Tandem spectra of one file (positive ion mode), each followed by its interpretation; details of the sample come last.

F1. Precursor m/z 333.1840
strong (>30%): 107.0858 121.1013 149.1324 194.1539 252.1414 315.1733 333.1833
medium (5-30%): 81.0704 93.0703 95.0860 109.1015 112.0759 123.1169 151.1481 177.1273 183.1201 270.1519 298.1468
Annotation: Likely formula C15H28N2O4S ([M+H]+, ion C15H29N2O4S+). Likely class: Carboxylic acids and derivatives. tR 8.4 min.
Annotated peaks: 333.1833 C15H29N2O4S+ (precursor) | 315.1733 C15H27N2O3S+ | 298.1468 C15H24NO3S+ | 270.1519 C14H24NO2S+ | 252.1414 C14H22NOS+ | 194.1539 C12H20NO+ | 183.1201 C11H19S+ | 177.1273 C12H17O+ | 151.1481 C11H19+ | 149.1324 C11H17+ | 123.1169 C9H15+ | 121.1013 C9H13+ | 112.0759 C6H10NO+ | 109.1015 C8H13+ | 107.0858 C8H11+ | 95.0860 C7H11+ | 93.0703 C7H9+ | 81.0704 C6H9+

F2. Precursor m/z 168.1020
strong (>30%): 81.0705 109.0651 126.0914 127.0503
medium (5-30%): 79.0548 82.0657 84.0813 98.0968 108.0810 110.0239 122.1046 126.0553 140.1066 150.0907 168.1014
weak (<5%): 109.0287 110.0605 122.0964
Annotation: Likely formula C9H13NO2 ([M+H]+, ion C9H14NO2+). tR 8.2 min.
Annotated peaks: 168.1014 C9H14NO2+ (precursor) | 150.0907 C9H12NO+ | 140.1066 C8H14NO+ | 126.0914 C7H12NO+ | 126.0553 C6H8NO2+ | 122.0964 C8H12N+ | 110.0605 C6H8NO+ | 110.0239 C5H4NO2+ | 109.0651 C7H9O+ | 109.0287 C6H5O2+ | 108.0810 C7H10N+ | 98.0968 C6H12N+ | 84.0813 C5H10N+ | 82.0657 C5H8N+ | 81.0705 C6H9+ | 79.0548 C6H7+
Chance of each structure for C9H13NO2 [M+H]+: Azaspirodecanedione, O=C1CC2(CCCC2)CC(=O)N1: 0.50 | other: 0.50

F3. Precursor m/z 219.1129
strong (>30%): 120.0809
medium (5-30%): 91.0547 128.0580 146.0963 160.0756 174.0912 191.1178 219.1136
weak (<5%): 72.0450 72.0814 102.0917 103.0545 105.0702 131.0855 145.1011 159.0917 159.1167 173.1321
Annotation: Likely formula C12H14N2O2 ([M+H]+, ion C12H15N2O2+). Likely class: Carboxylic acids and derivatives. tR 8.3 min.
Annotated peaks: 219.1136 C12H15N2O2+ (precursor) | 191.1178 C11H15N2O+ | 174.0912 C11H12NO+ | 160.0756 C10H10NO+ | 146.0963 C10H12N+ | 120.0809 C8H10N+ | 91.0547 C7H7+
Chance of each structure for C12H14N2O2 [M+H]+: Cyclo(L-Phe-Ala), CC1NC(=O)C(Cc2ccccc2)NC1=O: 0.11 | other: 0.89

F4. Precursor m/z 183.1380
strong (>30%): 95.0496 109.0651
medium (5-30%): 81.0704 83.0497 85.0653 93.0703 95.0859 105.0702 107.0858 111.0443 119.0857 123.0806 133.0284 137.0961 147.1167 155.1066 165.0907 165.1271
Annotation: The ion is C11H19O2+. tR 8.3 min.
Annotated peaks: 165.1271 C11H17O+ | 155.1066 C9H15O2+ | 147.1167 C11H15+ | 137.0961 C9H13O+ | 123.0806 C8H11O+ | 119.0857 C9H11+ | 111.0443 C6H7O2+ | 109.0651 C7H9O+ | 107.0858 C8H11+ | 105.0702 C8H9+ | 95.0859 C7H11+ | 95.0496 C6H7O+ | 93.0703 C7H9+ | 85.0653 C5H9O+ | 83.0497 C5H7O+ | 81.0704 C6H9+

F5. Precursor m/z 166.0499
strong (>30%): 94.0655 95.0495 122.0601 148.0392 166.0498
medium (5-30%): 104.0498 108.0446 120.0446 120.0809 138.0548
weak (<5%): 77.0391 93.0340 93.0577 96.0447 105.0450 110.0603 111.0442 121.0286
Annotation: The ion is C8H8NO3+. tR 8.3 min.
Annotated peaks: 166.0498 C8H8NO3+ (precursor) | 148.0392 C8H6NO2+ | 138.0548 C7H8NO2+ | 122.0601 C7H8NO+ | 120.0446 C7H6NO+ | 108.0446 C6H6NO+ | 104.0498 C7H6N+ | 95.0495 C6H7O+ | 94.0655 C6H8N+

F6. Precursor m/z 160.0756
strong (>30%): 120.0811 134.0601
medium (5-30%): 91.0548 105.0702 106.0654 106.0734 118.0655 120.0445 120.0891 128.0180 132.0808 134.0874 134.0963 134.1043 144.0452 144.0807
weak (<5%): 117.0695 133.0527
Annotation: The ion is C10H10NO+. tR 8.4 min.
Annotated peaks: 144.0452 C9H6NO+ | 134.0601 C8H8NO+ | 132.0808 C9H10N+ | 120.0445 C7H6NO+ | 118.0655 C8H8N+ | 117.0695 C9H9+ | 106.0654 C7H8N+ | 105.0702 C8H9+ | 91.0548 C7H7+

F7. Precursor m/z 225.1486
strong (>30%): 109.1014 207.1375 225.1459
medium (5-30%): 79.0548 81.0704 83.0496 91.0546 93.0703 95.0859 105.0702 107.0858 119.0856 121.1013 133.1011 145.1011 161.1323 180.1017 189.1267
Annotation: Likely formula C13H20O3 ([M+H]+, ion C13H21O3+). tR 8.4 min.
Annotated peaks: 207.1375 C13H19O2+ | 189.1267 C13H17O+ | 161.1323 C12H17+ | 145.1011 C11H13+ | 133.1011 C10H13+ | 121.1013 C9H13+ | 119.0856 C9H11+ | 109.1014 C8H13+ | 107.0858 C8H11+ | 105.0702 C8H9+ | 95.0859 C7H11+ | 93.0703 C7H9+ | 91.0546 C7H7+ | 83.0496 C5H7O+ | 81.0704 C6H9+ | 79.0548 C6H7+

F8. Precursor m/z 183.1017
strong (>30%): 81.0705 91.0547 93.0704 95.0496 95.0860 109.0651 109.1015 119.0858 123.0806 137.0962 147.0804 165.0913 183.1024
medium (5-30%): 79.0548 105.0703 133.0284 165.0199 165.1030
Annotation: The ion is C10H15O3+. tR 8.4 min.
Annotated peaks: 183.1024 C10H15O3+ (precursor) | 165.0913 C10H13O2+ | 147.0804 C10H11O+ | 137.0962 C9H13O+ | 123.0806 C8H11O+ | 119.0858 C9H11+ | 109.1015 C8H13+ | 109.0651 C7H9O+ | 105.0703 C8H9+ | 95.0860 C7H11+ | 95.0496 C6H7O+ | 93.0704 C7H9+ | 91.0547 C7H7+ | 81.0705 C6H9+ | 79.0548 C6H7+

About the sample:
Sample origin: Streptomyces scabies
Acquired on: Q Exactive
Study design: Streptomyces species, including clavulanic acid producers, were grown on solid media and extracted with methanol (M) or PBS. Extracts were compared by untargeted LC-MS/MS to link metabolites to biosynthetic gene clusters. Runs include overexpression and knockout strains versus wild type, several media, environmental samples, media controls and blanks.
This injection: medium: OBA; genotype: knockout; extract: methanol
Title: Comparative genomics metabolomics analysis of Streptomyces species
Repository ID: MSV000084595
